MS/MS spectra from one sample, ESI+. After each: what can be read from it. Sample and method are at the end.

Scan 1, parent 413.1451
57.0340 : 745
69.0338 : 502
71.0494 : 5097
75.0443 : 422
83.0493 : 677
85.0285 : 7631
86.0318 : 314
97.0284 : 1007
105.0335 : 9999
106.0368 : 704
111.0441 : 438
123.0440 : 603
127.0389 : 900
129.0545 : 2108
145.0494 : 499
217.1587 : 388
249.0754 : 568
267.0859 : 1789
Ion formula C19H25O10+; adduct and structure open. Estimated probability 0.96. tR 216 s.
Peak assignments: 267.0859 C13H15O6+ (C6H10O4 lost); 249.0754 C13H13O5+ (C6H12O5 lost); 145.0494 C6H9O4+; 129.0545 C6H9O3+; 127.0389 C6H7O3+; 123.0440 C7H7O2+; 111.0441 C6H7O2+; 105.0335 C7H5O+; 97.0284 C5H5O2+; 85.0285 C4H5O2+; 83.0493 C5H7O+; 75.0443 C3H7O2+; 71.0494 C4H7O+; 69.0338 C4H5O+; 57.0340 C3H5O+

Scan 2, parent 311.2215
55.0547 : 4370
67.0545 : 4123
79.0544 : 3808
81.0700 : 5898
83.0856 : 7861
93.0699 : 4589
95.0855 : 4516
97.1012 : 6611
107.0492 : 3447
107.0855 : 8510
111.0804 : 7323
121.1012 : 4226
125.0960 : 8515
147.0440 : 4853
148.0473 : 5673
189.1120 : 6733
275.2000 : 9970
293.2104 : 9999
Ion formula C18H31O4+; adduct and structure open. Estimated probability 1.00. tR 216 s.
Peak assignments: 293.2104 C18H29O3+ (H2O lost); 275.2000 C18H27O2+ (2 H2O lost); 189.1120 C9H17O4+ (C9H14 lost); 147.0440 C9H7O2+ (C9H24O2 lost); 125.0960 C8H13O+ (C10H18O3 lost); 121.1012 C9H13+ (C9H18O4 lost); 111.0804 C7H11O+; 107.0855 C8H11+; 107.0492 C7H7O+; 97.1012 C7H13+; 95.0855 C7H11+; 93.0699 C7H9+; 83.0856 C6H11+; 81.0700 C6H9+; 79.0544 C6H7+; 67.0545 C5H7+; 55.0547 C4H7+

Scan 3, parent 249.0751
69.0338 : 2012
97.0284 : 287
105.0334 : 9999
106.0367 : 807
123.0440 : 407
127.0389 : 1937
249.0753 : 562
Ion formula C13H13O5+; adduct and structure open. Estimated probability 1.00. tR 217 s.
Peak assignments: 249.0753 C13H13O5+ (precursor); 127.0389 C6H7O3+ (C7H6O2 lost); 123.0440 C7H7O2+ (C6H6O3 lost); 105.0334 C7H5O+ (C6H8O4 lost); 69.0338 C4H5O+ (C9H8O4 lost)
Ranked candidates: O=C(OC1C2OCC(O2)C2OC21)c1ccccc1 as [M+H]+: 0.17; O=C(OC1COC2C(=O)COC12)c1ccccc1 as [M+H]+: 0.14; O=C(OC1C(O)C2COC(O2)C1O)c1ccccc1 as [M+H-H2O]+: 0.05; O=C(OC1C2COC(O2)C2OC12)c1ccccc1 as [M+H]+ (in silico): 0.03; other: 0.61

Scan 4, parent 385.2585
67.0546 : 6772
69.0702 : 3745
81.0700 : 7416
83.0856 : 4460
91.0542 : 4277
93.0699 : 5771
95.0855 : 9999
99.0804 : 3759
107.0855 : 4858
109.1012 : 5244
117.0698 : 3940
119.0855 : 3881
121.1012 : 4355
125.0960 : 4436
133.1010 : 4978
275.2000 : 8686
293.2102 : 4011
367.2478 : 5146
Ion formula C21H37O6+; adduct and structure open. Estimated probability 1.00. tR 219 s.
Peak assignments: 367.2478 C21H35O5+ (H2O lost); 293.2102 C18H29O3+ (C3H8O3 lost); 275.2000 C18H27O2+ (C3H10O4 lost); 133.1010 C10H13+; 125.0960 C8H13O+; 121.1012 C9H13+; 119.0855 C9H11+; 117.0698 C9H9+; 109.1012 C8H13+; 107.0855 C8H11+; 99.0804 C6H11O+; 95.0855 C7H11+; 93.0699 C7H9+; 91.0542 C7H7+; 83.0856 C6H11+; 81.0700 C6H9+; 69.0702 C5H9+; 67.0546 C5H7+

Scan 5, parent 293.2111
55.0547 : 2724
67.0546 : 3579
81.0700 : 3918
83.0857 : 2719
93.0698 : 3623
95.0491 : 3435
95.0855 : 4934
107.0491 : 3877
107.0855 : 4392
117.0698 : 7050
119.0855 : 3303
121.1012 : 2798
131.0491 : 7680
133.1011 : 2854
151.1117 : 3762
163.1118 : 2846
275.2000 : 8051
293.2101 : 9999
Ion formula C18H29O3+; adduct and structure open. Estimated probability 0.99. tR 219 s.
Peak assignments: 293.2101 C18H29O3+ (precursor); 275.2000 C18H27O2+ (H2O lost); 163.1118 C11H15O+ (C7H14O2 lost); 151.1117 C10H15O+ (C8H14O2 lost); 133.1011 C10H13+ (C8H16O3 lost); 131.0491 C9H7O+ (C9H22O2 lost); 121.1012 C9H13+ (C9H16O3 lost); 119.0855 C9H11+ (C9H18O3 lost); 117.0698 C9H9+ (C9H20O3 lost); 107.0855 C8H11+ (C10H18O3 lost); 107.0491 C7H7O+ (C11H22O2 lost); 95.0855 C7H11+ (C11H18O3 lost); 95.0491 C6H7O+ (C12H22O2 lost); 93.0698 C7H9+; 83.0857 C6H11+; 81.0700 C6H9+; 67.0546 C5H7+; 55.0547 C4H7+

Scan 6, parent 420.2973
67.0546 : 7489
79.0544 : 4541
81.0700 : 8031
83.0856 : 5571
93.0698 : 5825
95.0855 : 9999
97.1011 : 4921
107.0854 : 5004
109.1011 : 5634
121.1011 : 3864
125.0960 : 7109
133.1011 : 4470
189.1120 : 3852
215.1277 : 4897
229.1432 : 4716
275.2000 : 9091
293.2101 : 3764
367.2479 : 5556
Ion C21H42NO7+, likely [M+NH4]+ of C21H38O7; structure open. Estimated probability 0.98. tR 220 s.
Peak assignments: 367.2479 C21H35O5+ (2 H2O + NH3 lost); 293.2101 C18H29O3+ (C3H13NO4 lost); 275.2000 C18H27O2+ (C3H15NO5 lost); 229.1432 C12H21O4+ (C9H21NO3 lost); 215.1277 C11H19O4+; 189.1120 C9H17O4+; 133.1011 C10H13+; 125.0960 C8H13O+; 121.1011 C9H13+; 109.1011 C8H13+; 107.0854 C8H11+; 97.1011 C7H13+; 95.0855 C7H11+; 93.0698 C7H9+; 83.0856 C6H11+; 81.0700 C6H9+; 79.0544 C6H7+; 67.0546 C5H7+

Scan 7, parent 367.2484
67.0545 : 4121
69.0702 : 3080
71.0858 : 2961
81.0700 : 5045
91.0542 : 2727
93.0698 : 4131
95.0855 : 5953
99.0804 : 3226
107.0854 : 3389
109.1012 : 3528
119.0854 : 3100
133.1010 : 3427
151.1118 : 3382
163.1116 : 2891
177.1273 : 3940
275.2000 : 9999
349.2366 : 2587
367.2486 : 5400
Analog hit: FA 18:2;O3 | [M+H-H2O]+ | delta +56.0262 | +C3H4O. Ion formula C21H35O5+. The link is tentative. Possibly an in-source product of scan 4. tR 220 s.
Peak assignments: 367.2486 C21H35O5+ (precursor); 349.2366 C21H33O4+ (H2O lost); 275.2000 C18H27O2+ (C3H8O3 lost); 177.1273 C12H17O+ (C9H18O4 lost); 163.1116 C11H15O+; 151.1118 C10H15O+; 133.1010 C10H13+; 119.0854 C9H11+; 109.1012 C8H13+; 107.0854 C8H11+; 95.0855 C7H11+; 93.0698 C7H9+; 91.0542 C7H7+; 81.0700 C6H9+; 69.0702 C5H9+; 67.0545 C5H7+

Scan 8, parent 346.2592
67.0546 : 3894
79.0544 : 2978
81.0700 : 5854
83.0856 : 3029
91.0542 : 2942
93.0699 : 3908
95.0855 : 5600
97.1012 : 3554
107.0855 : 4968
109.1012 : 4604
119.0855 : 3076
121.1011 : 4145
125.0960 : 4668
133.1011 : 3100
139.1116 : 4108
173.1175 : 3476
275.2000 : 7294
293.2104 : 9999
Ion C18H36NO5+, likely [M+NH4]+ of C18H32O5; structure open. Estimated probability 0.97. tR 225 s.
Peak assignments: 293.2104 C18H29O3+ (2 H2O + NH3 lost); 275.2000 C18H27O2+ (H9NO3 lost); 173.1175 C9H17O3+ (C9H19NO2 lost); 139.1116 C9H15O+; 133.1011 C10H13+; 125.0960 C8H13O+; 121.1011 C9H13+; 119.0855 C9H11+; 109.1012 C8H13+; 107.0855 C8H11+; 97.1012 C7H13+; 95.0855 C7H11+; 93.0699 C7H9+; 91.0542 C7H7+; 83.0856 C6H11+; 81.0700 C6H9+; 79.0544 C6H7+; 67.0546 C5H7+

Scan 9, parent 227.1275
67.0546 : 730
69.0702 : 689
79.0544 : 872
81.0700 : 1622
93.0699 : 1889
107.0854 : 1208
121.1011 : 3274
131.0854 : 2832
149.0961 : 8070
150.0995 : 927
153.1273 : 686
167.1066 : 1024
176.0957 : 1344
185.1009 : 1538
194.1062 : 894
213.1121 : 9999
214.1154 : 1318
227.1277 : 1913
Ion formula C12H19O4+; adduct and structure open. May be an in-source fragment. Estimated probability 1.00. tR 225 s.
Peak assignments: 227.1277 C12H19O4+ (precursor); 213.1121 C11H17O4+ (CH2 lost); 167.1066 C10H15O2+ (C2H4O2 lost); 153.1273 C10H17O+ (C2H2O3 lost); 149.0961 C10H13O+ (C2H6O3 lost); 131.0854 C10H11+ (C2H8O4 lost); 121.1011 C9H13+ (C3H6O4 lost); 107.0854 C8H11+ (C4H8O4 lost); 93.0699 C7H9+ (C5H10O4 lost); 81.0700 C6H9+ (C6H10O4 lost); 79.0544 C6H7+ (C6H12O4 lost); 69.0702 C5H9+ (C7H10O4 lost); 67.0546 C5H7+ (C7H12O4 lost)

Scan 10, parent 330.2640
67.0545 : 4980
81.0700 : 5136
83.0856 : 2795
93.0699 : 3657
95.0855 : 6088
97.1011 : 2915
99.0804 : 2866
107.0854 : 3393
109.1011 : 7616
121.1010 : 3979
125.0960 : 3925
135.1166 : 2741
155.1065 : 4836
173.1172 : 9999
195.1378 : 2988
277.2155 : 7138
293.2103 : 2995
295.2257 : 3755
Ion C18H36NO4+, likely [M+NH4]+ of C18H32O4; structure open. Estimated probability 0.97. tR 228 s.
Peak assignments: 295.2257 C18H31O3+ (H2O + NH3 lost); 277.2155 C18H29O2+ (2 H2O + NH3 lost); 173.1172 C9H17O3+ (C9H19NO lost); 155.1065 C9H15O2+ (C9H21NO2 lost); 135.1166 C10H15+ (C8H21NO4 lost); 125.0960 C8H13O+; 121.1010 C9H13+; 109.1011 C8H13+; 107.0854 C8H11+; 99.0804 C6H11O+; 97.1011 C7H13+; 95.0855 C7H11+; 93.0699 C7H9+; 83.0856 C6H11+; 81.0700 C6H9+; 67.0545 C5H7+

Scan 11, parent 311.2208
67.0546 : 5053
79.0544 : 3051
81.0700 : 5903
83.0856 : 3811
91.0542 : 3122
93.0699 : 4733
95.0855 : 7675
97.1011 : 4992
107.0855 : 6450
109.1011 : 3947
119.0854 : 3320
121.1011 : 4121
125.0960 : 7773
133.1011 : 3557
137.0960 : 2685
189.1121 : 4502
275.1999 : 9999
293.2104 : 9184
Ion formula C18H31O4+; adduct and structure open. Estimated probability 1.00. tR 231 s.
Peak assignments: 293.2104 C18H29O3+ (H2O lost); 275.1999 C18H27O2+ (2 H2O lost); 189.1121 C9H17O4+ (C9H14 lost); 137.0960 C9H13O+ (C9H18O3 lost); 133.1011 C10H13+ (C8H18O4 lost); 125.0960 C8H13O+ (C10H18O3 lost); 121.1011 C9H13+ (C9H18O4 lost); 119.0854 C9H11+ (C9H20O4 lost); 109.1011 C8H13+; 107.0855 C8H11+; 97.1011 C7H13+; 95.0855 C7H11+; 93.0699 C7H9+; 91.0542 C7H7+; 83.0856 C6H11+; 81.0700 C6H9+; 79.0544 C6H7+; 67.0546 C5H7+

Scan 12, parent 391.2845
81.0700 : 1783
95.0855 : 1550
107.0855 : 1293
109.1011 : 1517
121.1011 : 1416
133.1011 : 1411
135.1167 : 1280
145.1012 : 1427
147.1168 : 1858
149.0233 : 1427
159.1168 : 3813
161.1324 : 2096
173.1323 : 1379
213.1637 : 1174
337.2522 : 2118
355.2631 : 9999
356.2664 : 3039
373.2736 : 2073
Ion C24H39O4+, likely [M+H]+ of C24H38O4; structure open. Estimated probability 0.81. tR 233 s.
Peak assignments: 373.2736 C24H37O3+ (H2O lost); 355.2631 C24H35O2+ (2 H2O lost); 337.2522 C24H33O+ (3 H2O lost); 213.1637 C16H21+ (C8H18O4 lost); 173.1323 C13H17+; 161.1324 C12H17+; 159.1168 C12H15+; 149.0233 C8H5O3+; 147.1168 C11H15+; 145.1012 C11H13+; 135.1167 C10H15+; 133.1011 C10H13+; 121.1011 C9H13+; 109.1011 C8H13+; 107.0855 C8H11+; 95.0855 C7H11+; 81.0700 C6H9+
Ranked candidates for C24H38O4 [M+H]+: 3beta,6beta-Dihydroxychol-4-en-24-oic Acid, CC(CCC(=O)O)C1CCC2C3CC(O)C4=CC(O)CCC4(C)C3CCC12C: 0.06; 3beta,7beta-Dihydroxychol-5-en-24-oic Acid, CC(CCC(=O)O)C1CCC2C3C(O)C=C4CC(O)CCC4(C)C3CCC12C: 0.06; other: 0.88

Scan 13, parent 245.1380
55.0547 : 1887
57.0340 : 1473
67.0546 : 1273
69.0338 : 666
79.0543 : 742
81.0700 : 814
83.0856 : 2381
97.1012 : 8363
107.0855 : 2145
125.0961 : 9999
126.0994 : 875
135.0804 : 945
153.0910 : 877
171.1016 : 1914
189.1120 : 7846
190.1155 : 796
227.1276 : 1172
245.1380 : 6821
Ion formula C12H21O5+; adduct and structure open. Estimated probability 1.00. tR 235 s.
Peak assignments: 245.1380 C12H21O5+ (precursor); 227.1276 C12H19O4+ (H2O lost); 189.1120 C9H17O4+ (C3H4O lost); 171.1016 C9H15O3+ (C3H6O2 lost); 153.0910 C9H13O2+ (C3H8O3 lost); 135.0804 C9H11O+ (C3H10O4 lost); 125.0961 C8H13O+ (C4H8O4 lost); 107.0855 C8H11+ (C4H10O5 lost); 97.1012 C7H13+ (C5H8O5 lost); 83.0856 C6H11+ (C6H10O5 lost); 81.0700 C6H9+ (C6H12O5 lost); 79.0543 C6H7+ (C6H14O5 lost); 69.0338 C4H5O+ (C8H16O4 lost); 67.0546 C5H7+ (C7H14O5 lost); 57.0340 C3H5O+ (C9H16O4 lost); 55.0547 C4H7+ (C8H14O5 lost)

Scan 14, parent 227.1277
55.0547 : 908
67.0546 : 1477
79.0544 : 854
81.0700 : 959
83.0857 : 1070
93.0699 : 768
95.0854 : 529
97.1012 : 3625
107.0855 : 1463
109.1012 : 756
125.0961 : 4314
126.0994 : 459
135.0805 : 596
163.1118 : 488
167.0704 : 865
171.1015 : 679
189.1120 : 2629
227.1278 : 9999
Ion formula C12H19O4+; adduct and structure open. May be an in-source fragment. Estimated probability 1.00. tR 236 s.
Peak assignments: 227.1278 C12H19O4+ (precursor); 189.1120 C9H17O4+ (C3H2 lost); 171.1015 C9H15O3+ (C3H4O lost); 167.0704 C9H11O3+ (C3H8O lost); 163.1118 C11H15O+ (CH2O2 + H2O lost); 135.0805 C9H11O+ (C3H8O3 lost); 125.0961 C8H13O+ (C4H6O3 lost); 109.1012 C8H13+ (C4H6O4 lost); 107.0855 C8H11+ (C4H8O4 lost); 97.1012 C7H13+ (C5H6O4 lost); 95.0854 C7H11+ (C5H8O4 lost); 93.0699 C7H9+ (C5H10O4 lost); 83.0857 C6H11+ (C6H8O4 lost); 81.0700 C6H9+ (C6H10O4 lost); 79.0544 C6H7+ (C6H12O4 lost); 67.0546 C5H7+ (C7H12O4 lost); 55.0547 C4H7+ (C8H12O4 lost)

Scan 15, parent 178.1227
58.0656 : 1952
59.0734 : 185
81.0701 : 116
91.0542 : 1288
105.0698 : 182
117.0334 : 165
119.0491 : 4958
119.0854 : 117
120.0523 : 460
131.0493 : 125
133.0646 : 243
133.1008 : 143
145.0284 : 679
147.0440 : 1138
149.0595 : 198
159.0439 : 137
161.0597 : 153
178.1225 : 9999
Ion formula C11H16NO+; adduct and structure open. Estimated probability 1.00. tR 238 s.
Peak assignments: 178.1225 C11H16NO+ (precursor); 133.0646 C9H9O+ (C2H7N lost); 119.0491 C8H7O+ (C3H9N lost); 91.0542 C7H7+ (C4H9NO lost); 58.0656 C3H8N+ (C8H8O lost)
Ranked candidates for C11H16NO [M]+: (2-formylphenyl)methyl-trimethylazanium, C[N+](C)(C)Cc1ccccc1C=O: 0.16; trimethyl(phenacyl)azanium, C[N+](C)(C)CC(=O)c1ccccc1: 0.09; (3-formylphenyl)methyl-trimethylazanium, C[N+](C)(C)Cc1cccc(C=O)c1: 0.06; other: 0.69

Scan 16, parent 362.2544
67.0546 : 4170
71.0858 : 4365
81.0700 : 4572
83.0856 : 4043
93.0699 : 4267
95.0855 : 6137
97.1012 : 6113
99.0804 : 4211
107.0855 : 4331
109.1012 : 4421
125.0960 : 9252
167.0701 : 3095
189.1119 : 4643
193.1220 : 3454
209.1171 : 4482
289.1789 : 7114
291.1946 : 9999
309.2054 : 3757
Ion C18H36NO6+, likely [M+NH4]+ of C18H32O6; structure open. Estimated probability 0.96. tR 238 s.
Peak assignments: 309.2054 C18H29O4+ (2 H2O + NH3 lost); 291.1946 C18H27O3+ (H9NO3 lost); 193.1220 C12H17O2+ (C6H19NO4 lost); 189.1119 C9H17O4+ (C9H19NO2 lost); 167.0701 C9H11O3+ (C9H25NO3 lost); 125.0960 C8H13O+; 109.1012 C8H13+; 107.0855 C8H11+; 99.0804 C6H11O+; 97.1012 C7H13+; 95.0855 C7H11+; 93.0699 C7H9+; 83.0856 C6H11+; 81.0700 C6H9+; 71.0858 C5H11+; 67.0546 C5H7+

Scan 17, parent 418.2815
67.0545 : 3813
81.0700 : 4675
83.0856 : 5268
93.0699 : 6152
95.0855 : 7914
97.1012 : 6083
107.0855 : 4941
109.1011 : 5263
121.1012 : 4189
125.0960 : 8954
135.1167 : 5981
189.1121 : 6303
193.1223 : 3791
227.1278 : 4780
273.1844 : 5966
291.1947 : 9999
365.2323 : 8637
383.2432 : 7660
Ion C21H40NO7+, likely [M+NH4]+ of C21H36O7; structure open. Estimated probability 0.98. tR 239 s.
Peak assignments: 383.2432 C21H35O6+ (H2O + NH3 lost); 365.2323 C21H33O5+ (2 H2O + NH3 lost); 291.1947 C18H27O3+ (C3H13NO4 lost); 273.1844 C18H25O2+ (C3H15NO5 lost); 227.1278 C12H19O4+ (C9H21NO3 lost); 193.1223 C12H17O2+; 189.1121 C9H17O4+; 135.1167 C10H15+; 125.0960 C8H13O+; 121.1012 C9H13+; 109.1011 C8H13+; 107.0855 C8H11+; 97.1012 C7H13+; 95.0855 C7H11+; 93.0699 C7H9+; 83.0856 C6H11+; 81.0700 C6H9+; 67.0545 C5H7+

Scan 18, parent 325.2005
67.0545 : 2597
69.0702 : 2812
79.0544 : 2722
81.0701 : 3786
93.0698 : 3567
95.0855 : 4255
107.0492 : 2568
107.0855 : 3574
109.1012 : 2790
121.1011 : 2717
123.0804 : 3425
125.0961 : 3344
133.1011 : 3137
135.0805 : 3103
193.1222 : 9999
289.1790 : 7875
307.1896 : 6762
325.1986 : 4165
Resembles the [M+H-2H2O]+ spectrum of FA 18:2;O3 (m/z 293.2111); the precursor differs by +O2. Ion formula C18H29O5+. Reads as two more oxygens. Treat the relationship as a lead only. tR 239 s.
Peak assignments: 325.1986 C18H29O5+ (precursor); 307.1896 C18H27O4+ (H2O lost); 289.1790 C18H25O3+ (2 H2O lost); 193.1222 C12H17O2+ (C6H12O3 lost); 135.0805 C9H11O+ (C9H18O4 lost); 133.1011 C10H13+ (C8H16O5 lost); 125.0961 C8H13O+; 123.0804 C8H11O+; 121.1011 C9H13+; 109.1012 C8H13+; 107.0855 C8H11+; 107.0492 C7H7O+; 95.0855 C7H11+; 93.0698 C7H9+; 81.0701 C6H9+; 79.0544 C6H7+; 69.0702 C5H9+; 67.0545 C5H7+

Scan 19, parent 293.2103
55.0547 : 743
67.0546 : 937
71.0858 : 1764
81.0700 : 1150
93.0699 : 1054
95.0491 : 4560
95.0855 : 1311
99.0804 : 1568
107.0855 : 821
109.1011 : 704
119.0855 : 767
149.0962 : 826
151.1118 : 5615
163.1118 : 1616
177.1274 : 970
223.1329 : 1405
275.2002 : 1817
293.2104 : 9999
Ion formula C18H29O3+; adduct and structure open. Estimated probability 1.00. tR 243 s.
Peak assignments: 293.2104 C18H29O3+ (precursor); 275.2002 C18H27O2+ (H2O lost); 223.1329 C13H19O3+ (C5H10 lost); 177.1274 C12H17O+ (C6H12O2 lost); 163.1118 C11H15O+ (C7H14O2 lost); 151.1118 C10H15O+ (C8H14O2 lost); 149.0962 C10H13O+ (C8H16O2 lost); 119.0855 C9H11+ (C9H18O3 lost); 109.1011 C8H13+ (C10H16O3 lost); 107.0855 C8H11+ (C10H18O3 lost); 99.0804 C6H11O+ (C12H18O2 lost); 95.0855 C7H11+ (C11H18O3 lost); 95.0491 C6H7O+ (C12H22O2 lost); 93.0699 C7H9+; 81.0700 C6H9+; 71.0858 C5H11+; 67.0546 C5H7+; 55.0547 C4H7+

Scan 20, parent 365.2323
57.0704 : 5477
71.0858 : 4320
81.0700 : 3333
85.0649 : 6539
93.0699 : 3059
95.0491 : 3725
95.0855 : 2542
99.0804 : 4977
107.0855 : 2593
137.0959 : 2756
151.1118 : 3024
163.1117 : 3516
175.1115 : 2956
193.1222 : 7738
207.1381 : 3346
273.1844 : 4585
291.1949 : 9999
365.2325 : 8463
Tentative composition C21H33O5+. This ion alone may not settle the call. Estimated probability 0.71. tR 244 s.
Peak assignments: 365.2325 C21H33O5+ (precursor); 291.1949 C18H27O3+ (C3H6O2 lost); 273.1844 C18H25O2+ (C3H8O3 lost); 207.1381 C13H19O2+ (C8H14O3 lost); 193.1222 C12H17O2+ (C9H16O3 lost); 175.1115 C12H15O+ (C9H18O4 lost); 163.1117 C11H15O+; 151.1118 C10H15O+; 137.0959 C9H13O+; 107.0855 C8H11+; 99.0804 C6H11O+; 95.0855 C7H11+; 95.0491 C6H7O+; 93.0699 C7H9+; 85.0649 C5H9O+; 81.0700 C6H9+; 71.0858 C5H11+; 57.0704 C4H9+

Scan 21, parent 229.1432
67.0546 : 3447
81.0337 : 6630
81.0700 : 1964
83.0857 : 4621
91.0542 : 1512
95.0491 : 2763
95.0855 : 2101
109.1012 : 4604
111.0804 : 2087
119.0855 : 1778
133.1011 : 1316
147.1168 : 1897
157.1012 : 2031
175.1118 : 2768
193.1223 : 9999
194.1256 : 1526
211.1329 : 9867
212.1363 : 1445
Ion formula C12H21O4+; adduct and structure open. Estimated probability 1.00. tR 247 s.
Peak assignments: 211.1329 C12H19O3+ (H2O lost); 193.1223 C12H17O2+ (2 H2O lost); 175.1118 C12H15O+ (3 H2O lost); 157.1012 C12H13+ (H8O4 lost); 147.1168 C11H15+ (CH6O4 lost); 133.1011 C10H13+ (C2H8O4 lost); 119.0855 C9H11+ (C3H10O4 lost); 111.0804 C7H11O+ (C5H10O3 lost); 109.1012 C8H13+ (C4H8O4 lost); 95.0855 C7H11+ (C5H10O4 lost); 95.0491 C6H7O+ (C6H14O3 lost); 91.0542 C7H7+ (C5H14O4 lost); 83.0857 C6H11+ (C6H10O4 lost); 81.0700 C6H9+ (C6H12O4 lost); 81.0337 C5H5O+ (C7H16O3 lost); 67.0546 C5H7+ (C7H14O4 lost)

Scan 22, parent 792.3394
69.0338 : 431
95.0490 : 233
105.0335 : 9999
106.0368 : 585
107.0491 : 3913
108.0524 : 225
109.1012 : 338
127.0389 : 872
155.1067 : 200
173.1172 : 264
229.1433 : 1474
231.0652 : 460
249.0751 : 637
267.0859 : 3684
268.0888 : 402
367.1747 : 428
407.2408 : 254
Unknown. tR 251 s.

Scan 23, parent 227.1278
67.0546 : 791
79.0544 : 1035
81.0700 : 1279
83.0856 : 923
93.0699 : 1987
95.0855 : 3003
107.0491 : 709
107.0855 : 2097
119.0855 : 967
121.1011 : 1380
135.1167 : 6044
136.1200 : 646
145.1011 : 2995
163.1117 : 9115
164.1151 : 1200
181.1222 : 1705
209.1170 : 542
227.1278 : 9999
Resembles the [M+H]+ spectrum of Dodecanedioic acid (O=C(O)CCCCCCCCCCC(=O)O, m/z 231.1591); the precursor differs by -H4. Formula C12H18O4, [M+H]+. The scaffold is a hypothesis. tR 251 s.
Peak assignments: 227.1278 C12H19O4+ (precursor); 209.1170 C12H17O3+ (H2O lost); 181.1222 C11H17O2+ (CH2O2 lost); 163.1117 C11H15O+ (CH2O2 + H2O lost); 145.1011 C11H13+ (CH6O4 lost); 135.1167 C10H15+ (C2H4O4 lost); 121.1011 C9H13+ (C3H6O4 lost); 119.0855 C9H11+ (C3H8O4 lost); 107.0855 C8H11+ (C4H8O4 lost); 107.0491 C7H7O+ (C5H12O3 lost); 95.0855 C7H11+ (C5H8O4 lost); 93.0699 C7H9+ (C5H10O4 lost); 83.0856 C6H11+ (C6H8O4 lost); 81.0700 C6H9+ (C6H10O4 lost); 79.0544 C6H7+ (C6H12O4 lost); 67.0546 C5H7+ (C7H12O4 lost)

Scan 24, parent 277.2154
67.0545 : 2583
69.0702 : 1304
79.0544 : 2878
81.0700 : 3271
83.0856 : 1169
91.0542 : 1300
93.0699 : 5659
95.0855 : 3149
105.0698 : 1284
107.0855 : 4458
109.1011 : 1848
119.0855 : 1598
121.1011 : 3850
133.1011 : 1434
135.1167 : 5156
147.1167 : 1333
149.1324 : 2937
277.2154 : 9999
Ion formula C18H29O2+; adduct and structure open. Estimated probability 1.00. tR 255 s.
Peak assignments: 277.2154 C18H29O2+ (precursor); 149.1324 C11H17+ (C7H12O2 lost); 147.1167 C11H15+ (C7H14O2 lost); 135.1167 C10H15+ (C8H14O2 lost); 133.1011 C10H13+ (C8H16O2 lost); 121.1011 C9H13+ (C9H16O2 lost); 119.0855 C9H11+ (C9H18O2 lost); 109.1011 C8H13+ (C10H16O2 lost); 107.0855 C8H11+ (C10H18O2 lost); 105.0698 C8H9+ (C10H20O2 lost); 95.0855 C7H11+ (C11H18O2 lost); 93.0699 C7H9+ (C11H20O2 lost); 91.0542 C7H7+ (C11H22O2 lost); 83.0856 C6H11+ (C12H18O2 lost); 81.0700 C6H9+ (C12H20O2 lost); 79.0544 C6H7+ (C12H22O2 lost); 69.0702 C5H9+; 67.0545 C5H7+

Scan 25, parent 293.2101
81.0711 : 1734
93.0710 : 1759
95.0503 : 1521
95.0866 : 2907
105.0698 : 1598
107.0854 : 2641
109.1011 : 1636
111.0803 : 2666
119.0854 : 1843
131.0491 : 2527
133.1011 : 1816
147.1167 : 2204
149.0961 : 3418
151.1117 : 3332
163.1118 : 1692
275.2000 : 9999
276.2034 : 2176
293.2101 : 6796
Ion formula C18H29O3+; adduct and structure open. Estimated probability 1.00. tR 256 s.
Peak assignments: 293.2101 C18H29O3+ (precursor); 275.2000 C18H27O2+ (H2O lost); 163.1118 C11H15O+ (C7H14O2 lost); 151.1117 C10H15O+ (C8H14O2 lost); 149.0961 C10H13O+ (C8H16O2 lost); 147.1167 C11H15+ (C7H14O3 lost); 133.1011 C10H13+ (C8H16O3 lost); 131.0491 C9H7O+ (C9H22O2 lost); 119.0854 C9H11+ (C9H18O3 lost); 111.0803 C7H11O+ (C11H18O2 lost); 109.1011 C8H13+ (C10H16O3 lost); 107.0854 C8H11+ (C10H18O3 lost); 105.0698 C8H9+ (C10H20O3 lost)

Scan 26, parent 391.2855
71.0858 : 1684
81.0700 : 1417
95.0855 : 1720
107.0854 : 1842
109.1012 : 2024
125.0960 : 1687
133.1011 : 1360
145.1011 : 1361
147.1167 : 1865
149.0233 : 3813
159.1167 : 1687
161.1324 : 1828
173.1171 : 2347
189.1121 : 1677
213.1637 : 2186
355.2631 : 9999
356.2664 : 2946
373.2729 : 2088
Ion formula C24H39O4+; adduct and structure open. Class: Steroids and steroid derivatives. Estimated probability 1.00. tR 256 s.
Peak assignments: 373.2729 C24H37O3+ (H2O lost); 355.2631 C24H35O2+ (2 H2O lost); 213.1637 C16H21+ (C8H18O4 lost); 189.1121 C9H17O4+; 173.1171 C9H17O3+; 161.1324 C12H17+; 159.1167 C12H15+; 149.0233 C8H5O3+; 147.1167 C11H15+; 145.1011 C11H13+; 133.1011 C10H13+; 125.0960 C8H13O+; 109.1012 C8H13+; 107.0854 C8H11+; 95.0855 C7H11+; 81.0700 C6H9+; 71.0858 C5H11+

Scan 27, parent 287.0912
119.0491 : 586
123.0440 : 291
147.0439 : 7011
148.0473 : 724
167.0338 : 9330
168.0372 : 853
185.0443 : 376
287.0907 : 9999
[M+H]+ of Sakuranetin (C16H14O5); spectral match. COc1cc(O)c2c(c1)OC(c1ccc(O)cc1)CC2=O. tR 258 s.
Peak assignments: 287.0907 C16H15O5+ (precursor); 167.0338 C8H7O4+ (C8H8O lost); 147.0439 C9H7O2+ (C7H8O3 lost); 123.0440 C7H7O2+ (C9H8O3 lost); 119.0491 C8H7O+ (C8H8O4 lost)

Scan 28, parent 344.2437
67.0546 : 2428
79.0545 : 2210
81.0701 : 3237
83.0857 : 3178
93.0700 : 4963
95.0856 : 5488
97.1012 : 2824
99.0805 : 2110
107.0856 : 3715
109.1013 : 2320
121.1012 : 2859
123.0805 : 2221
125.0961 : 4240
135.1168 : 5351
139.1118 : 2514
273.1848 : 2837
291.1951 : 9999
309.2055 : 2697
Ion C18H34NO5+, likely [M+NH4]+ of C18H30O5; structure open. Estimated probability 0.93. tR 260 s.
Peak assignments: 309.2055 C18H29O4+ (H2O + NH3 lost); 291.1951 C18H27O3+ (2 H2O + NH3 lost); 273.1848 C18H25O2+ (H9NO3 lost); 139.1118 C9H15O+; 135.1168 C10H15+; 125.0961 C8H13O+; 123.0805 C8H11O+; 121.1012 C9H13+; 109.1013 C8H13+; 107.0856 C8H11+; 99.0805 C6H11O+; 97.1012 C7H13+; 95.0856 C7H11+; 93.0700 C7H9+; 83.0857 C6H11+; 81.0701 C6H9+; 79.0545 C6H7+; 67.0546 C5H7+

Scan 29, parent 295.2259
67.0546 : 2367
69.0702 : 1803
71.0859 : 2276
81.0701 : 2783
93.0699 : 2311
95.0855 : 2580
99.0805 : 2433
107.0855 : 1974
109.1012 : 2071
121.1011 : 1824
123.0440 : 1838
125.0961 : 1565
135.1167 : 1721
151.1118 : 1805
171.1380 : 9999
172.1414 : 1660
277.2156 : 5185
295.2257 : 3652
Ion formula C18H31O3+; adduct and structure open. Estimated probability 1.00. tR 267 s.
Peak assignments: 295.2257 C18H31O3+ (precursor); 277.2156 C18H29O2+ (H2O lost); 171.1380 C10H19O2+ (C8H12O lost); 151.1118 C10H15O+ (C8H16O2 lost); 135.1167 C10H15+ (C8H16O3 lost); 125.0961 C8H13O+ (C10H18O2 lost); 123.0440 C7H7O2+ (C11H24O lost); 121.1011 C9H13+ (C9H18O3 lost); 109.1012 C8H13+ (C10H18O3 lost); 107.0855 C8H11+ (C10H20O3 lost); 99.0805 C6H11O+ (C12H20O2 lost); 95.0855 C7H11+; 93.0699 C7H9+; 81.0701 C6H9+; 71.0859 C5H11+; 69.0702 C5H9+; 67.0546 C5H7+

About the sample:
Organism: Mus musculus
MS platform: Q Exactive
Preparation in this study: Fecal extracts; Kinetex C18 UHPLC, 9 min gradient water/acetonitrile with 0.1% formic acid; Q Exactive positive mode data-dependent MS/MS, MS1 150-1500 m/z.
Strain: C57BL/6N
Method: C18 UHPLC, Q Exactive, positive mode
Material: feces
Title: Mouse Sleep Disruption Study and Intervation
